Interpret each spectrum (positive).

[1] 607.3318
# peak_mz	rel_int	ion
80.054	3
87.042	2
89.058	11
102.066	2
133.086	18
144.077	2
166.092	3
177.113	11
180.101	2
199.125	3
215.126	2	C11H19O4+
216.131	2
217.136	3
219.127	2
221.138	5	C10H21O5+
232.129	2
239.145	2
243.151	5
276.157	2
604.375	5
605.385	2
607.332	100	precursor
-> Ion formula C29H51O13+; adduct and structure open. Retention time: 240 s.
Ranked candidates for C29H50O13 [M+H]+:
  O=Cc1ccc(OCCOCCOCCOCCOCCOCCOCCOCCOCCOCCOCCO)cc1 0.13
  none of these 0.87

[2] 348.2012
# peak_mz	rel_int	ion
85.064	4
93.071	10
94.070	5
95.048	6
109.101	7	C8H13+
110.100	5
123.076	5
133.102	7
135.120	5
149.133	4
150.097	3
151.111	100	C10H15O+
152.115	6
167.144	3
169.123	5
211.131	87	C12H19O3+
212.134	10
222.043	4
225.146	4
239.178	4
271.153	19	C14H23O5+ (C2H7NO2 lost)
308.244	4
-> Ion C16H30NO7+, likely [M+NH4]+ of C16H26O7; structure open. Retention time: 261 s.

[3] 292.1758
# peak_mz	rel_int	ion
81.069	4
93.066	4
95.085	100	C7H11+
96.087	12
107.070	5	C4H11O3+
117.066	4
135.114	3
151.115	4
153.127	9	C10H17O+
154.128	4
155.081	6
155.107	20	C9H15O2+
155.144	4	C10H19O+
175.110	3
209.105	4
211.128	4
213.156	5
215.129	84
216.132	14
233.115	3
282.906	4
290.266	5
-> Ion C13H26NO6+, likely [M+NH4]+ of C13H22O6; structure open. This ion alone may not settle the call. Retention time: 265 s.

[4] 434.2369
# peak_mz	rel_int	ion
95.047	10
119.082	19
121.067	6
121.101	6	C9H13+
131.086	14	C10H11+
133.102	11
135.116	15	C10H15+
159.116	24	C12H15+
177.127	100	C12H17O+
178.127	6
180.108	6
236.123	6
237.144	59
251.115	6
296.163	6
297.168	88	C16H25O5+
298.171	34
355.173	8	C18H27O7+ (C2H9NO2 lost)
357.186	16
407.137	8
414.337	7
434.240	12	precursor
-> Ion C20H36NO9+, likely [M+NH4]+ of C20H32O9; structure open. Likely class: Carboxylic acids and derivatives. Retention time: 282 s.

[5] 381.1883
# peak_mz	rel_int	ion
79.054	3	C6H7+
93.067	3
109.099	2
118.089	1
119.087	1
121.101	15	C9H13+
122.105	3
135.118	3	C10H15+
143.105	2
161.132	3	C12H17+
177.127	2	C12H17O+
182.126	2
261.144	2	C14H22NaO3+
262.143	2
302.166	3
319.153	2
321.167	14	C16H26NaO5+ (C2H4O2 lost)
322.170	6
323.148	4
339.122	2
379.172	9
381.187	100	precursor
-> Ion C18H30NaO7+, likely [M+Na]+ of C18H30O7; structure open. Retention time: 286 s.
Ranked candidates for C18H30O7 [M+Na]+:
  2-[6-(2,4-diacetyloxybutyl)-3-methyloxan-2-yl]ethyl acetate, CC(=O)OCCC(CC1CCC(C)C(CCOC(C)=O)O1)OC(C)=O 0.15
  none of these 0.85

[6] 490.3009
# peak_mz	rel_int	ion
95.083	20
119.085	42	C9H11+
121.100	34	C9H13+
133.100	25
173.134	22
175.147	100	C13H19+
215.180	34
229.157	16	C16H21O+
231.179	15
233.188	39
235.175	16
293.209	48	C18H29O3+
295.191	14	C17H27O4+
353.234	62	C23H31NO2+•
355.212	30	C19H31O6+
413.256	50
414.259	29	C22H38O7+•
415.236	32
426.140	15
442.188	16
444.150	20
488.327	24
-> Ion formula C24H44NO9+; adduct and structure open. Retention time: 329 s.

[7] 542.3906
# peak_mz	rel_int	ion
89.059	9	C4H9O2+
133.086	4
155.098	2
171.139	2
177.115	3
178.113	4
191.078	2
199.129	4
199.169	100	C12H23O2+
200.173	17
276.159	2
361.183	2
370.724	3
525.361	15	C26H53O10+ (NH3 lost)
526.362	7
539.242	2
539.282	5
540.272	3
542.388	30	precursor
-> Ion C26H56NO10+, likely [M+NH4]+ of C26H52O10; structure open. Likely class: Fatty Acyls. Retention time: 349 s.
Ranked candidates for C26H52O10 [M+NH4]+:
  CCCCCCCCCC(=O)OCCOCCOCCOCCOCCOCCOCCOCCO 0.46
  none of these 0.54

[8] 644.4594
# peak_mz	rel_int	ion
89.059	30	C4H9O2+
121.064	6	C8H9O+
133.085	38
177.113	23
213.185	100	C13H25O2+
214.188	27
215.185	6
221.139	6	C10H21O5+
281.244	9
297.243	9	C18H33O3+
298.247	9
521.273	6
561.398	12	C30H57O9+ (CH9NO3 lost)
581.290	8
627.426	19
641.317	29
641.393	9
641.463	19
642.330	19
642.401	9
642.475	8
644.459	72	precursor
-> Ion C31H66NO12+, likely [M+NH4]+ of C31H62O12; structure open. Likely class: Fatty Acyls. Retention time: 362 s.
Ranked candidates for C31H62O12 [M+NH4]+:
  CCCCCCCCCCC(=O)OCCOCCOCCOCCOCCOCCOCCOCCOCCOCCO (in silico) 0.19
  none of these 0.81

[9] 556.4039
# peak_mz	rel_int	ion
87.044	12	C4H7O2+
89.059	28	C4H9O2+
117.089	5
124.080	6
133.085	26
151.110	5
155.098	7
177.111	22
213.139	6
213.185	100	C13H25O2+
214.187	23
221.136	10
227.198	5
415.249	6
416.248	6	C17H38NO10+
510.356	6
539.380	25	C27H55O10+ (NH3 lost)
540.375	6	C26H54NO10+ (CH4 lost)
553.295	9
553.331	5
554.347	6
556.410	25	precursor
-> Ion C27H58NO10+, likely [M+NH4]+ of C27H54O10; structure open. Retention time: 363 s.
Ranked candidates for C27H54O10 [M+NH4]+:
  CCCCCCCCCCC(=O)OCCOCCOCCOCCOCCOCCOCCOCCO (in silico) 0.18
  none of these 0.82

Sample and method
Source: Homo sapiens
MS platform: maXis
Study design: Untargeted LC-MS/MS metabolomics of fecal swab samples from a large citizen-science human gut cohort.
Material: feces
Extract: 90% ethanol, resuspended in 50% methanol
Data set: AmericanGut3K dataset
